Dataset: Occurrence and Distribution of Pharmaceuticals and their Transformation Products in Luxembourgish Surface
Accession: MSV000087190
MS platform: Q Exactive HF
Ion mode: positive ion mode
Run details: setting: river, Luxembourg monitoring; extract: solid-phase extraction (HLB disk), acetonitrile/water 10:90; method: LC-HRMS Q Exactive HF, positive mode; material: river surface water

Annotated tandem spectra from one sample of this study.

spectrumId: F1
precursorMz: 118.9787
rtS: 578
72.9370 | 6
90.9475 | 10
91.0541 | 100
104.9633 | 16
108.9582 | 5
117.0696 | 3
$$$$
No annotation.

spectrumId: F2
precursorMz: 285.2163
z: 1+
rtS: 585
58.0652 | 59 "C3H8N+"
59.0604 | 5 "C2H7N2+"
81.0698 | 10 "C6H9+"
82.0650 | 14 "C5H8N+"
98.0963 | 49 "C6H12N+"
99.0915 | 100 "C5H11N2+"
113.0595 | 6 "C6H9O2+"
138.1276 | 3
140.1431 | 74 "C9H18N+"
155.1540 | 25 "C9H19N2+"
285.2164 | 53 "C15H29N2O3+ (precursor)"
$$$$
Best ion formula, uncertain: C15H29N2O3+. (p = 0.65)

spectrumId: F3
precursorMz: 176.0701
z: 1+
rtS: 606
69.0676 | 1
84.9596 | 2
108.0442 | 11 "C6H6NO+ loss of C4H4O"
116.9715 | 1
117.9794 | 3
118.0773 | 1
126.0547 | 12 "C6H8NO2+ loss of C4H2"
128.0703 | 2
132.9666 | 1
133.0312 | 1
134.1040 | 1
140.0701 | 1
143.9980 | 3
146.0804 | 1
146.9855 | 1
147.1521 | 1
148.0751 | 4 "C9H10NO+ loss of CO"
148.0960 | 1
150.0670 | 1
158.0807 | 5
161.0957 | 2
161.9700 | 1
162.0133 | 1
176.0703 | 100 "C10H10NO2+ (precursor)"
$$$$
The ion is C10H10NO2+. (p = 0.97)

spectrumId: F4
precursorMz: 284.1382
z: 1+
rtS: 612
94.0650 | 5 "C6H8N+"
119.0602 | 11 "C7H7N2+"
148.0754 | 100 "C9H10NO+"
195.0912 | 8 "C13H11N2+ loss of C3H7NO2"
212.1178 | 9 "C13H14N3+ loss of C3H4O2"
266.0267 | 4
266.1279 | 7 "C16H16N3O+ loss of H2O"
267.1807 | 5
269.9931 | 15
270.0309 | 4
284.1385 | 81 "C16H18N3O2+ (precursor)"
$$$$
The ion is C16H18N3O2+. (p = 0.99)

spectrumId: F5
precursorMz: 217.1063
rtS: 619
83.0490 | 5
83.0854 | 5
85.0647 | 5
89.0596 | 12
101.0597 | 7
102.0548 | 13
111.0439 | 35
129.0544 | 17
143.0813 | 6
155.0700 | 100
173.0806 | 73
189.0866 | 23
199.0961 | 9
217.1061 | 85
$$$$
No confident match or formula.

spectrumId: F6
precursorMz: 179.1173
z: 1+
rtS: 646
59.0491 | 6 "C3H7O+"
73.0282 | 7
95.0852 | 3
119.0853 | 11 "C9H11+ loss of CH4N2O"
121.0644 | 3
133.0645 | 3
133.1007 | 4
137.1071 | 100 "C8H13N2+ loss of C2H2O"
161.1070 | 90 "C10H13N2+ loss of H2O"
161.1317 | 6
179.1171 | 56 "C10H15N2O+ (precursor)"
$$$$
The ion is C10H15N2O+. Likely class: Benzene and substituted derivatives. (p = 1.00)

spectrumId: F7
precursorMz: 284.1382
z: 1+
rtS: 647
73.0283 | 7 "C3H5O2+"
89.0595 | 11
94.0650 | 2 "C6H8N+"
119.0601 | 3 "C7H7N2+"
133.0857 | 8
148.0754 | 23 "C9H10NO+"
177.1123 | 1
195.0913 | 3 "C13H11N2+ loss of C3H7NO2"
212.1178 | 36 "C13H14N3+ loss of C3H4O2"
239.1483 | 5
252.0209 | 1
269.9931 | 8
270.0306 | 2
284.1386 | 100 "C16H18N3O2+ (precursor)"
$$$$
The ion is C16H18N3O2+. (p = 0.99)

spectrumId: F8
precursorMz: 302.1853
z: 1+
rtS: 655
100.0755 | 59 "C5H10NO+"
117.1020 | 4
129.1020 | 9 "C6H13N2O+"
155.1176 | 15 "C8H15N2O+"
168.0805 | 22 "C12H10N+"
169.1333 | 10 "C9H17N2O+"
186.0910 | 100 "C12H12NO+"
284.1750 | 5 "C17H22N3O+ loss of H2O"
302.1857 | 14 "C17H24N3O2+ (precursor)"
$$$$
Ion C17H24N3O2+, likely [M+H]+ of C17H23N3O2; structure open. (p = 0.83)

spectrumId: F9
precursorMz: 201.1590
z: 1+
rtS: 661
72.0806 | 100 "C4H10N+"
90.0912 | 5 "C4H12NO+"
156.1016 | 10 "C8H14NO2+ loss of C2H7N"
201.1590 | 8 "C10H21N2O2+ (precursor)"
$$$$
The ion is C10H21N2O2+. (p = 0.99)

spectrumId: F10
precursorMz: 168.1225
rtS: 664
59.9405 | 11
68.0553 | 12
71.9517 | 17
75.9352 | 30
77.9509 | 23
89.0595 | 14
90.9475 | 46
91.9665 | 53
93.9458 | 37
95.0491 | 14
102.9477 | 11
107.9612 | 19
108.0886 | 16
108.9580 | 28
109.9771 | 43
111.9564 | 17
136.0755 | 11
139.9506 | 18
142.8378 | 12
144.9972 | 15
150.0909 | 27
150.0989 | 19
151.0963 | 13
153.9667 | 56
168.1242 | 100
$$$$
Not annotated.

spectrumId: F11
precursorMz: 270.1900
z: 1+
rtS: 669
59.0492 | 65 "C3H7O+"
89.0596 | 73 "C4H9O2+"
103.0751 | 100 "C5H11O2+ (*CCOCCOC)"
107.0701 | 4
133.0857 | 44 "C6H13O3+"
147.1011 | 26 "C7H15O3+ (*CCOCCOCCOC)"
177.1114 | 8 "C8H17O4+ loss of C3H11NO2"
253.1636 | 24 "C11H25O6+ loss of NH3"
$$$$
C11H24O6, seen as [M+NH4]+; assigned to 2,5,8,11,14-Pentaoxahexadecan-16-ol, COCCOCCOCCOCCOCCO. (p = 0.93).
Structure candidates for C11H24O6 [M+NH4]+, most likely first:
  2,5,8,11,14-Pentaoxahexadecan-16-ol, COCCOCCOCCOCCOCCO 0.93
  other 0.07

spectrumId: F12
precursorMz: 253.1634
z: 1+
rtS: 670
59.0492 | 100 "C3H7O+"
89.0596 | 77 "C4H9O2+"
98.9840 | 14
103.0752 | 92 "C5H11O2+ (*CCOCCOC)"
133.0857 | 26 "C6H13O3+"
147.1011 | 10 "C7H15O3+ (*CCOCCOCCOC)"
172.9771 | 5
$$$$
Neutral formula C11H24O6 ([M+H]+); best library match 2,5,8,11,14-Pentaoxahexadecan-16-ol, SMILES COCCOCCOCCOCCOCCO. May be an in-source fragment of F11.

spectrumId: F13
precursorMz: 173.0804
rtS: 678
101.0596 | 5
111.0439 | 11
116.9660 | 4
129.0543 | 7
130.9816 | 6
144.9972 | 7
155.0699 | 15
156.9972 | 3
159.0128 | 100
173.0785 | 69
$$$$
No annotation.

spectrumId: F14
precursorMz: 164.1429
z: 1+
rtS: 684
105.9346 | 3
119.0854 | 100 "C9H11+ loss of C2H7N"
123.9451 | 5
146.0808 | 6
164.1431 | 36 "C11H18N+ (precursor)"
$$$$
The ion is C11H18N+. Likely class: Benzene and substituted derivatives. (p = 1.00)

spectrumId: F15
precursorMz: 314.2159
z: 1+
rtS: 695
59.0492 | 8 "C3H7O+"
87.0439 | 5 "C4H7O2+"
89.0596 | 100 "C4H9O2+"
91.1169 | 3
103.0753 | 6 "C5H11O2+"
133.0856 | 74 "C6H13O3+"
147.1014 | 9 "C7H15O3+"
151.0962 | 3
152.8650 | 3
164.9888 | 3
177.1118 | 10
191.1276 | 5
195.1223 | 5 "C8H19O5+"
255.1135 | 4
267.9921 | 4
297.1895 | 4
300.0151 | 3
300.0623 | 4
$$$$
Ion C13H32NO7+, likely [M+NH4]+ of C13H28O7; structure open. Likely class: Organooxygen compounds. (p = 0.98).
Structure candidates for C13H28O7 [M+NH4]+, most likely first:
  hexaethylene glycol monomethyl ether, COCCOCCOCCOCCOCCOCCO 0.30
  OCCCOCCOCCOCCOCCOCCO 0.25
  CC(O)COCCOCCOCCOCCOCCO 0.07
  other 0.38

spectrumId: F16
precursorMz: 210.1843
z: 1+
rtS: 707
58.0652 | 15 "C3H8N+"
59.0491 | 1
59.9158 | 1
60.9239 | 1
69.0698 | 1 "C5H9+"
93.0698 | 1 "C7H9+"
109.1010 | 1 "C8H13+"
114.0071 | 1
114.0861 | 1
128.0701 | 2
128.1066 | 1 "C7H14NO+ loss of C6H10"
135.1165 | 3 "C10H15+ loss of C3H9NO"
152.0374 | 1
153.1271 | 11 "C10H17O+ loss of C3H7N"
154.0863 | 1
182.0479 | 2
187.0656 | 1
192.0306 | 1
192.1010 | 1
192.1376 | 1
210.1847 | 100 "C13H24NO+ (precursor)"
$$$$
The ion is C13H24NO+. (p = 0.95).
Structure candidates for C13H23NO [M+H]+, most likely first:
  N-cyclopropyldec-4-enamide, CCCCCC=CCCC(=O)NC1CC1 0.08
  CC1C(=O)C(CN(C)C)C2CC1C2(C)C 0.06
  CC1C2CC(C(CN(C)C)C2=O)C1(C)C 0.05
  other 0.81

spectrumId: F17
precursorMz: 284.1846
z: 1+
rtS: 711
134.0961 | 5 "C9H12N+"
160.1118 | 57
222.1483 | 93 "C13H20NO2+ loss of C2H6O2"
269.9937 | 8
284.1848 | 100 "C15H26NO4+ (precursor)"
$$$$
The ion is C15H26NO4+. Likely class: Benzene and substituted derivatives. (p = 0.93)

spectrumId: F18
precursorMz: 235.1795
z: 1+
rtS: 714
86.0963 | 100 "C5H12N+"
189.0910 | 4
235.1803 | 25 "C14H23N2O+ (precursor)"
$$$$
Ion C14H23N2O+, likely [M+H]+ of C14H22N2O; structure open. (p = 0.96)
